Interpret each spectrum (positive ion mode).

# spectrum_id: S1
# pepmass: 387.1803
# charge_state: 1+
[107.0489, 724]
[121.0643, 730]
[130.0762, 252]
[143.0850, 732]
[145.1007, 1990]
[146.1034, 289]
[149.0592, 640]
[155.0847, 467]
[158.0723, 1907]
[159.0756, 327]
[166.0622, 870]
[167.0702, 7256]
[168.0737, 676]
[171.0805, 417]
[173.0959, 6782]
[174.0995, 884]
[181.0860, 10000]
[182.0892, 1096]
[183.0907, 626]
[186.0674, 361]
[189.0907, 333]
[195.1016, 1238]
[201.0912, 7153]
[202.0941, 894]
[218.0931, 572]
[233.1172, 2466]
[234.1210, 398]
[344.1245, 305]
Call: Fragransin B2, C22H28O7, [M+H-H2O]+, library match (level 2). SMILES c1c(C2OC(c3cc(OC)c(O)c(OC)c3)C(C)C2C)cc(OC)c(O)c1OC. Belongs to Lignans, neolignans and related compounds > Furanoid lignans. RT 335 s.
Annotated peaks: 233.1172: C14H17O3+; 201.0912: C13H13O2+; 195.1016: C11H15O3+; 189.0907: C12H13O2+; 181.0860: C10H13O3+; 173.0959: C12H13O+; 171.0805: C12H11O+; 167.0702: C9H11O3+; 158.0723: C11H10O+•; 155.0847: C12H11+; 149.0592: C9H9O2+; 145.1007: C11H13+; 143.0850: C11H11+; 121.0643: C8H9O+; 107.0489: C7H7O+

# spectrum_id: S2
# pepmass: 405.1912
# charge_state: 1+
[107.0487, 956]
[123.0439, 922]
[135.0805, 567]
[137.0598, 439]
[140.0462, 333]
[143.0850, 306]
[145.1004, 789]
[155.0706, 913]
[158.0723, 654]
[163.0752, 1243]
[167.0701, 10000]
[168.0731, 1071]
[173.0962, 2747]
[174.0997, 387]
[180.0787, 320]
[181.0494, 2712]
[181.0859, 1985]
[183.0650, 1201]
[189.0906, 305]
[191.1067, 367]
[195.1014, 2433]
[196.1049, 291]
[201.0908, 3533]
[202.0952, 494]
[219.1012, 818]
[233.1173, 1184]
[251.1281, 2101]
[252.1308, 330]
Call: [M+H]+ of Fragransin B2 (C22H28O7); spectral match. COc1cc(C2OC(c3cc(OC)c(O)c(OC)c3)C(C)C2C)cc(OC)c1O A positional isomer or stereoisomer could give the same spectrum. Belongs to Lignans, neolignans and related compounds > Furanoid lignans. RT 334 s.
Annotated peaks: 251.1281: C14H19O4+ (*C1OC(c2cc(OC)c(O)c(OC)c2)C(C)C1C); 233.1173: C14H17O3+; 219.1012: C13H15O3+; 201.0908: C13H13O2+; 195.1014: C11H15O3+; 191.1067: C12H15O2+; 183.0650: C9H11O4+; 181.0859: C10H13O3+; 181.0494: C9H9O4+; 173.0962: C12H13O+; 167.0701: C9H11O3+; 163.0752: C10H11O2+; 155.0706: C8H11O3+ (*c1cc(OC)c(O)c(OC)c1); 145.1004: C11H13+; 143.0850: C11H11+; 137.0598: C8H9O2+; 135.0805: C9H11O+; 123.0439: C7H7O2+; 107.0487: C7H7O+

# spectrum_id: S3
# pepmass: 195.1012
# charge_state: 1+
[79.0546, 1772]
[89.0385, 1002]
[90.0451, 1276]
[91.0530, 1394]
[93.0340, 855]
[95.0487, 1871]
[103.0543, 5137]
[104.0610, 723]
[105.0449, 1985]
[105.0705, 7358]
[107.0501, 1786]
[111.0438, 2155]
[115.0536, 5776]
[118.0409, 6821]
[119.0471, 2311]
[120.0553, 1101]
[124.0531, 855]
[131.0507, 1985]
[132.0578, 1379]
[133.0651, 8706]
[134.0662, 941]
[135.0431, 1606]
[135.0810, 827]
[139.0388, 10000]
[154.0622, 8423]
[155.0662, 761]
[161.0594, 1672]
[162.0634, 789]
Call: Likely formula C11H14O3 ([M+H]+, ion C11H15O3+). RT 318 s.
Chance of each structure for C11H14O3 [M+H]+: Methoxyeugenol, C=CCc1cc(OC)c(O)c(OC)c1 0.28; 1,2-dimethoxy-3-prop-2-enoxybenzene, C=CCOc1cccc(OC)c1OC 0.05; 2,4-dimethoxy-1-prop-2-enoxybenzene, C=CCOc1ccc(OC)cc1OC 0.04; none of these 0.63
Annotated peaks: 161.0594: C10H9O2+; 154.0622: C8H10O3+•; 139.0388: C7H7O3+; 135.0810: C9H11O+; 135.0431: C8H7O2+; 133.0651: C9H9O+; 132.0578: C9H8O+•; 118.0409: C8H6O+•; 115.0536: C9H7+; 111.0438: C6H7O2+; 105.0705: C8H9+; 103.0543: C8H7+; 95.0487: C6H7O+; 93.0340: C6H5O+; 89.0385: C7H5+; 79.0546: C6H7+

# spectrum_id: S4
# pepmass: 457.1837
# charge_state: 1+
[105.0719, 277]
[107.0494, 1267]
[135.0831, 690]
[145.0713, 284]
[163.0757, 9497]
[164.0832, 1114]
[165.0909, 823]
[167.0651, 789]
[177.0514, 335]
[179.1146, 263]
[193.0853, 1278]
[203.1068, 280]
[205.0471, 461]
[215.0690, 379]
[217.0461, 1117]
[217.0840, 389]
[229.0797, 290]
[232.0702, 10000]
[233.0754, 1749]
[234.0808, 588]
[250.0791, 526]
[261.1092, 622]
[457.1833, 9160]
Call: Likely formula C23H30O8 ([M+Na]+, ion C23H30NaO8+). RT 324 s.
Chance of each structure for C23H30O8 [M+Na]+: Myristicanol A, COc1cc(C(O)C(C)Oc2c(OC)cc(C=CCO)cc2OC)cc(OC)c1OC 0.11; COc1cc(C(OC)C(C)Oc2c(OC)cc(C=CCO)cc2OC)cc(OC)c1O (in silico) 0.04; none of these 0.85
Annotated peaks: 457.1833: C23H30NaO8+ (precursor); 261.1092: C13H18NaO4+; 232.0702: C11H13NaO4+•; 217.0461: C10H10NaO4+; 205.0471: C9H10NaO4+; 193.0853: C11H13O3+; 165.0909: C10H13O2+; 164.0832: C10H12O2+•; 163.0757: C10H11O2+; 107.0494: C7H7O+

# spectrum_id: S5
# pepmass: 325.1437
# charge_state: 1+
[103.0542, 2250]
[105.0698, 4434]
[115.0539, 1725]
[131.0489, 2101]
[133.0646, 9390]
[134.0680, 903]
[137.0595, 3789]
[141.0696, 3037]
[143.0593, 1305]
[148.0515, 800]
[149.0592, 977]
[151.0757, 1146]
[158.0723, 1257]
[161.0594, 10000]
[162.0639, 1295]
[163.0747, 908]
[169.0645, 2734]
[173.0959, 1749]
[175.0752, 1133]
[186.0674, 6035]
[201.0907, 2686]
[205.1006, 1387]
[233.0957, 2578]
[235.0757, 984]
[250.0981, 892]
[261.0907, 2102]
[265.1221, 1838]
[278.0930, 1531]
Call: The ion is C20H21O4+. RT 319 s.
Annotated peaks: 278.0930: C18H14O3+•; 265.1221: C18H17O2+; 261.0907: C18H13O2+; 235.0757: C16H11O2+; 233.0957: C17H13O+; 205.1006: C16H13+; 201.0907: C13H13O2+; 186.0674: C12H10O2+•; 175.0752: C11H11O2+; 173.0959: C12H13O+; 169.0645: C12H9O+; 163.0747: C10H11O2+; 161.0594: C10H9O2+; 158.0723: C11H10O+•; 151.0757: C9H11O2+; 149.0592: C9H9O2+; 141.0696: C11H9+; 137.0595: C8H9O2+; 133.0646: C9H9O+; 131.0489: C9H7O+; 115.0539: C9H7+; 105.0698: C8H9+; 103.0542: C8H7+

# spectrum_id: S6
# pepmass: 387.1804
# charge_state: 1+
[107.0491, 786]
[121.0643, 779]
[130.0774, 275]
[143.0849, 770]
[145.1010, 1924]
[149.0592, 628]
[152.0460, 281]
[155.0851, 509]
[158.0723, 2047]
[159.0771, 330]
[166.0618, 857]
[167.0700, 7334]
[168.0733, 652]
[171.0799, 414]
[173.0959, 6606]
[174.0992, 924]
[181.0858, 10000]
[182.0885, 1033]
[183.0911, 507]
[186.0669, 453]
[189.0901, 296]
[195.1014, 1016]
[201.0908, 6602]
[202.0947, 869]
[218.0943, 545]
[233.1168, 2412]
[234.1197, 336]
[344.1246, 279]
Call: Level 2: Fragransin B2 | C22H28O7 | [M+H-H2O]+ | COc1cc(C2OC(c3cc(OC)c(O)c(OC)c3)C(C)C2C)cc(OC)c1O. Belongs to Lignans, neolignans and related compounds > Furanoid lignans. RT 337 s.
Annotated peaks: 233.1168: C14H17O3+; 201.0908: C13H13O2+; 195.1014: C11H15O3+; 189.0901: C12H13O2+; 181.0858: C10H13O3+; 173.0959: C12H13O+; 171.0799: C12H11O+; 167.0700: C9H11O3+; 158.0723: C11H10O+•; 155.0851: C12H11+; 149.0592: C9H9O2+; 145.1010: C11H13+; 143.0849: C11H11+; 121.0643: C8H9O+; 107.0491: C7H7O+

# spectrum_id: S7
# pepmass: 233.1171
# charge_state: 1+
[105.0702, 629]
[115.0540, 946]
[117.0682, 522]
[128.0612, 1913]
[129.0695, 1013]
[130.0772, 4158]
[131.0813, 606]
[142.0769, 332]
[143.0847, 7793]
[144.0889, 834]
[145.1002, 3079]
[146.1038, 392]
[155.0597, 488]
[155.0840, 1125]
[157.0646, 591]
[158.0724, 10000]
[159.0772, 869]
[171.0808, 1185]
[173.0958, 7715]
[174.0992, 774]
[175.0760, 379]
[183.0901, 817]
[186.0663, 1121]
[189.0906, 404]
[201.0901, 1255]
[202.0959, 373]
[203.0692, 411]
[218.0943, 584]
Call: The ion is C14H17O3+. RT 335 s.
Annotated peaks: 203.0692: C12H11O3+; 201.0901: C13H13O2+; 189.0906: C12H13O2+; 173.0958: C12H13O+; 171.0808: C12H11O+; 158.0724: C11H10O+•; 157.0646: C11H9O+; 145.1002: C11H13+; 143.0847: C11H11+; 130.0772: C10H10+•; 129.0695: C10H9+; 128.0612: C10H8+•; 115.0540: C9H7+; 105.0702: C8H9+

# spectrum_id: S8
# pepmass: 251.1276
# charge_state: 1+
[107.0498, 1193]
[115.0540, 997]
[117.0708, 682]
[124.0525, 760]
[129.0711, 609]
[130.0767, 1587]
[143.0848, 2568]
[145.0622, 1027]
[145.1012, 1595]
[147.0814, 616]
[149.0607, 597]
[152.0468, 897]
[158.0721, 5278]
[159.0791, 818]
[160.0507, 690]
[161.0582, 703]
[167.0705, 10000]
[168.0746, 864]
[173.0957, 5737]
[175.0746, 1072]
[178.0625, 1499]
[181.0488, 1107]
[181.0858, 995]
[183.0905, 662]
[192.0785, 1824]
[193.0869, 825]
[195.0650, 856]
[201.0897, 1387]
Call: The ion is C14H19O4+. RT 336 s.
Chance of each structure: COc1cc(C2OC(O)C(C)C2C)cc(OC)c1O as [M+H-H2O]+ (in silico) 0.07; COc1cc(OC)c(C#CC(C)(C)O)c(C)c1O as [M+H]+ 0.03; none of these 0.90
Annotated peaks: 195.0650: C10H11O4+; 192.0785: C11H12O3+•; 181.0858: C10H13O3+; 181.0488: C9H9O4+; 178.0625: C10H10O3+•; 175.0746: C11H11O2+; 173.0957: C12H13O+; 167.0705: C9H11O3+; 158.0721: C11H10O+•; 145.1012: C11H13+; 143.0848: C11H11+; 130.0767: C10H10+•; 115.0540: C9H7+; 107.0498: C7H7O+

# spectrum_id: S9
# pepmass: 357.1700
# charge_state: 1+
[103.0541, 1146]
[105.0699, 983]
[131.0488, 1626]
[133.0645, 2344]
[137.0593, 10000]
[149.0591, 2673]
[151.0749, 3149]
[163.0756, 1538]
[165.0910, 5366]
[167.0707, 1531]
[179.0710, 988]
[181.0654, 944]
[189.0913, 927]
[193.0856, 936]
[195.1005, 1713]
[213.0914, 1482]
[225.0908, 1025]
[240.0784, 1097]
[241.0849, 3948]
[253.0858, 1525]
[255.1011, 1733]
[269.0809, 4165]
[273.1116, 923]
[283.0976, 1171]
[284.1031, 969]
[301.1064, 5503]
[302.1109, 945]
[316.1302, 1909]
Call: The ion is C21H25O5+. RT 333 s.
Annotated peaks: 316.1302: C18H20O5+•; 301.1064: C17H17O5+; 273.1116: C16H17O4+; 269.0809: C16H13O4+; 255.1011: C16H15O3+; 253.0858: C16H13O3+; 241.0849: C15H13O3+; 240.0784: C15H12O3+•; 225.0908: C15H13O2+; 213.0914: C14H13O2+; 195.1005: C11H15O3+; 193.0856: C11H13O3+; 189.0913: C12H13O2+; 181.0654: C13H9O+; 179.0710: C10H11O3+; 167.0707: C9H11O3+; 165.0910: C10H13O2+; 163.0756: C10H11O2+; 151.0749: C9H11O2+; 149.0591: C9H9O2+; 137.0593: C8H9O2+; 133.0645: C9H9O+; 131.0488: C9H7O+; 105.0699: C8H9+; 103.0541: C8H7+

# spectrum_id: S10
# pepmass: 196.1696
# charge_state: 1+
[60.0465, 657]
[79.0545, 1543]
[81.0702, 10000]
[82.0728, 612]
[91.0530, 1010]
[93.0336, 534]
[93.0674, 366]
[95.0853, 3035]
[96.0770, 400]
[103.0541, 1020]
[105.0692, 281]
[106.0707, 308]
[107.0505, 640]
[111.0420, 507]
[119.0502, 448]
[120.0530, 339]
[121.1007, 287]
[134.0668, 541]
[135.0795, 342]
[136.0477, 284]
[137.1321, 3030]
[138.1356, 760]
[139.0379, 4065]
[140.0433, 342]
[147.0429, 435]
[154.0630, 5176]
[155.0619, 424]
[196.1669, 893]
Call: The ion is C12H22NO+. RT 326 s.
Annotated peaks: 137.1321: C10H17+; 103.0541: C8H7+; 95.0853: C7H11+; 93.0336: C6H5O+; 81.0702: C6H9+; 79.0545: C6H7+

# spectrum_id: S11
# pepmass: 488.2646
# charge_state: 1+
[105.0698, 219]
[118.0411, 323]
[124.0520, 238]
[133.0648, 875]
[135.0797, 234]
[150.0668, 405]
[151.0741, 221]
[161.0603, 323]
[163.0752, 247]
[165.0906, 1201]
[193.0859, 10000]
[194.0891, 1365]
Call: Likely formula C27H34O7 ([M+NH4]+, ion C27H38NO7+). Class: Benzene and substituted derivatives. RT 321 s.
Chance of each structure for C27H34O7 [M+NH4]+: C=CCc1cc(OC)c(OC(C)C(OC(=O)C(C)=CC)c2ccc(OC)c(OC)c2)c(OC)c1 (in silico) 0.15; none of these 0.85
Annotated peaks: 193.0859: C11H13O3+; 165.0906: C10H13O2+; 133.0648: C9H9O+

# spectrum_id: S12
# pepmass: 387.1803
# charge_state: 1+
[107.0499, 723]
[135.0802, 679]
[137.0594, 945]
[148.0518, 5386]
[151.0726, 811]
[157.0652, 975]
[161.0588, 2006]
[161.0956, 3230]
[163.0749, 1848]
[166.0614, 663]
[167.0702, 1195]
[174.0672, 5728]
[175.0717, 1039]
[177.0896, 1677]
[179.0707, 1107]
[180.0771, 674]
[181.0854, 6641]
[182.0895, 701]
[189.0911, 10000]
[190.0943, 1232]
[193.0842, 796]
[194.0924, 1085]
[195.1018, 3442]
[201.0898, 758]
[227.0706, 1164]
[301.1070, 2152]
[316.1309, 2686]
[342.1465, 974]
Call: Likely formula C22H26O6 ([M+H]+, ion C22H27O6+). RT 328 s.
Annotated peaks: 316.1309: C18H20O5+•; 301.1070: C17H17O5+; 227.0706: C14H11O3+; 201.0898: C13H13O2+; 195.1018: C11H15O3+; 189.0911: C12H13O2+; 181.0854: C10H13O3+; 179.0707: C10H11O3+; 174.0672: C11H10O2+•; 167.0702: C9H11O3+; 163.0749: C10H11O2+; 161.0956: C11H13O+; 161.0588: C10H9O2+; 157.0652: C11H9O+; 148.0518: C9H8O2+•; 137.0594: C8H9O2+; 135.0802: C9H11O+; 107.0499: C7H7O+

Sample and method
Source given for the study: food metagenome
Acquired on: maXis
Food category: food_source_plant
Extract: ethanol-water (19:1)
Method: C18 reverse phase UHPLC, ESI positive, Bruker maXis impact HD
Setting: solid material, frozen
Material: Nutmeg_dried
Title: GFOP - Food - Beverage - Data set 1
Keywords: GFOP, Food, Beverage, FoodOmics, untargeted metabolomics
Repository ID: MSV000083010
